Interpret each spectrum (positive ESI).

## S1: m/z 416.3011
416.303  22 = C22H42NO6+ (precursor)
399.275  100 = C22H39O6+
381.262  4 = C22H37O5+
257.174  3
227.200  2
171.101  11 = C9H15O3+
125.096  3
Result: Ion C22H42NO6+; neutral C22H38O6, RDBE 4; structure open. Elutes at 1.4 min.

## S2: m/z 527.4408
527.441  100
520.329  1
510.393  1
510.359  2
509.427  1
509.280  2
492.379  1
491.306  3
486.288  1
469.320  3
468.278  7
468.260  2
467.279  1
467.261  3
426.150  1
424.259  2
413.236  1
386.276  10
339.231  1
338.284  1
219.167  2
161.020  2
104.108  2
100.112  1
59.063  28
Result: Not annotated. Elutes at 1.4 min.

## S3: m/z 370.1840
370.184  65 = C22H28NO2S+ (precursor)
258.058  3
227.129  5
219.174  100 = C15H23O+
203.141  4
203.107  2
164.016  3
163.113  2
157.100  15
149.096  7 = C10H13O+
148.089  6
142.077  4
136.022  3
133.063  2
Result: The ion is C22H28NO2S+. Likely class: Benzothiazoles. Elutes at 1.6 min.

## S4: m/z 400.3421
400.341  100 = C23H46NO4+ (precursor)
341.269  10 = C20H37O4+
239.236  2 = C16H31O+
144.101  1 = C7H14NO2+
85.030  13
60.084  1
Result: C23H46NO4, seen as [M]+: CAR 16:0. The spectrum gives chain length, not branching or attachment site. Compound class: acylcarnitine. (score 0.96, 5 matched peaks). Elutes at 1.6 min.

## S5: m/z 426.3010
426.300  20 = C27H40NO3+ (precursor)
409.339  3
391.322  3
373.306  3
367.194  13
339.233  100 = C23H31O2+
326.711  3
318.197  5
283.170  77 = C19H23O2+
241.152  4
239.148  2
175.110  6
147.119  4
133.102  2
121.101  3
85.031  5
Result: The ion is C27H40NO3+. Elutes at 1.6 min.

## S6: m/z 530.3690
530.367  28 = C28H52NO8+ (precursor)
513.341  100 = C28H49O8+
427.269  14 = C23H39O7+
409.258  3
257.175  8 = C14H25O4+
239.164  3
171.101  6 = C9H15O3+
Result: C28H52NO8+; most likely C28H48O8 as [M+NH4]+. No structure assigned. Elutes at 1.9 min.
Possible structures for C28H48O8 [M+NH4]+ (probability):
CC1(C)COC(=O)CCCCCCCC(=O)OCC(C)(C)COC(=O)CCCCCCCC(=O)OC1 (in silico), p=14%
not listed, p=86%

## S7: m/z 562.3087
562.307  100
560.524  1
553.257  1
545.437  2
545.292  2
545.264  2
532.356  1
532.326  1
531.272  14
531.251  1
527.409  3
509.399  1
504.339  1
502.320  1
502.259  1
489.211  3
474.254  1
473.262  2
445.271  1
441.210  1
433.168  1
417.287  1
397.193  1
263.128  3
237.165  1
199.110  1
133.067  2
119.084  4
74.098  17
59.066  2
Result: No annotation. Elutes at 2.1 min.

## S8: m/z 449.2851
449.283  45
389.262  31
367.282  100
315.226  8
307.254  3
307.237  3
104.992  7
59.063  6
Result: Unassigned. Elutes at 3.2 min.

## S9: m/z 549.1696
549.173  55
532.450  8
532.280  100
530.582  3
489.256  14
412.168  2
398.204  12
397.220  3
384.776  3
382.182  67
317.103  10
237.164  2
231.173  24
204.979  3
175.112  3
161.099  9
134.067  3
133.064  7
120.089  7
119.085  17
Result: Unknown. Elutes at 3.5 min.

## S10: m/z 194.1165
194.117  100 = C11H16NO2+ (precursor)
177.109  7
152.120  3
135.082  3
135.044  41 = C8H7O2+
124.089  2
110.075  1
107.062  3
107.050  24 = C7H7O+
103.038  1
88.117  1
77.039  3 = C6H5+
58.082  2
58.066  1
Result: The ion is C11H16NO2+. Elutes at 4.9 min.

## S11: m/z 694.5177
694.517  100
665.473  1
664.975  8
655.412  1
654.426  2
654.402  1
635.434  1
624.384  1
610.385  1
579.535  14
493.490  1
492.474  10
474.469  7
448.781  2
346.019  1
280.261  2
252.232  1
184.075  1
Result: Unknown. Elutes at 5.2 min.

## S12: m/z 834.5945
834.595  100 = C44H84NO13+ (precursor)
817.532  5
816.584  68 = C44H82NO12+
816.543  5
776.559  2
776.517  1
774.511  38 = C41H74O13+•
774.480  3
773.510  8
772.448  9
752.531  2
715.417  2
698.541  5 = C36H76NO11+
697.559  2
697.527  7 = C40H73O9+
695.529  2
672.504  2
654.545  3 = C42H72NO4+
651.483  3
649.525  32 = C36H73O9+
514.455  2
510.493  15
492.481  45
476.494  2
474.479  2
474.465  6
462.449  2
264.274  3
254.250  2
236.238  12 = C16H30N+
184.073  8 = C9H12O4+•
Result: C44H84NO13+; most likely C44H83NO13 as [M+H]+. No structure assigned. Elutes at 5.2 min.

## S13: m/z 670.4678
670.467  47 = C40H64NO7+ (precursor)
653.441  100 = C40H61O7+
533.377  4
519.368  4 = C31H51O6+
385.295  3
119.086  21 = C9H11+
Result: Best ion formula, uncertain: C40H64NO7+. Elutes at 5.4 min.

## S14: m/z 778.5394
778.535  100 = C44H77NO8P+ (precursor)
743.183  3
723.529  1
719.482  1
719.451  2
674.226  1
616.185  1
595.464  2
521.130  1
505.105  1
447.121  1
447.104  1
446.113  1
445.115  1
431.086  1
430.090  1
417.041  1
413.261  1
373.098  4
372.099  3 = C19H19NO5P+
371.100  4
357.070  2
356.068  2
355.074  3 = C19H16O5P+
343.020  1
342.014  1
341.018  2
297.078  1
283.044  1
282.054  1
281.052  2
268.994  1
267.001  1
225.051  1
223.064  1
184.073  12 = C5H15NO4P+
Result: phosphatidylcholine; PC 36:6; C44H76NO8P; [M+H]+. Only the total of carbons and double bonds is known. Elutes at 5.4 min.

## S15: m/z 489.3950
489.395  100 = C31H53O4+ (precursor)
429.373  58 = C29H49O2+
411.361  3 = C29H47O+
401.380  2 = C28H49O+
401.342  1
383.367  2
373.313  2
359.296  1
331.261  1
317.283  1
317.250  2
303.233  2
289.216  2 = C19H29O2+
275.201  2
233.154  3 = C15H21O2+
221.154  1
205.122  1
191.143  3 = C13H19O+
177.091  13 = C11H13O2+
165.091  4 = C10H13O2+
149.096  4 = C10H13O+
137.096  3 = C9H13O+
131.086  3 = C10H11+
Result: The ion is C31H53O4+. Elutes at 5.7 min.

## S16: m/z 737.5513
737.556  100 = C40H79N2NaO6P+ (precursor)
719.593  1
678.487  19 = C37H70NNaO6P+
619.176  1
596.491  1
554.495  12 = C37H64NO2+
548.474  1
184.072  2
Result: C40H79N2NaO6P+; most likely C40H79N2O6P as [M+Na]+. No structure assigned. Elutes at 5.8 min.

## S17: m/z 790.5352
790.545  100 = C45H77NO8P+ (precursor)
758.568  2
649.518  91
605.549  27 = C39H73O4+
184.073  5 = C5H15NO4P+
Result: The ion is best explained as C45H77NO8P+. Elutes at 6.4 min.

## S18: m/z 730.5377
712.600  25
589.519  100 = C38H69O4+
587.533  3
550.549  8
549.542  5
265.275  3
264.267  2
185.075  3
184.073  41 = C5H15NO4P+
Result: The ion is C40H77NO8P+. Likely class: Glycerophospholipids. Elutes at 6.8 min.

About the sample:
Organism: Homo sapiens
Clinical group: Sudden Infant Death Syndrome
Method: positive mode
Material: postmortem serum
Project: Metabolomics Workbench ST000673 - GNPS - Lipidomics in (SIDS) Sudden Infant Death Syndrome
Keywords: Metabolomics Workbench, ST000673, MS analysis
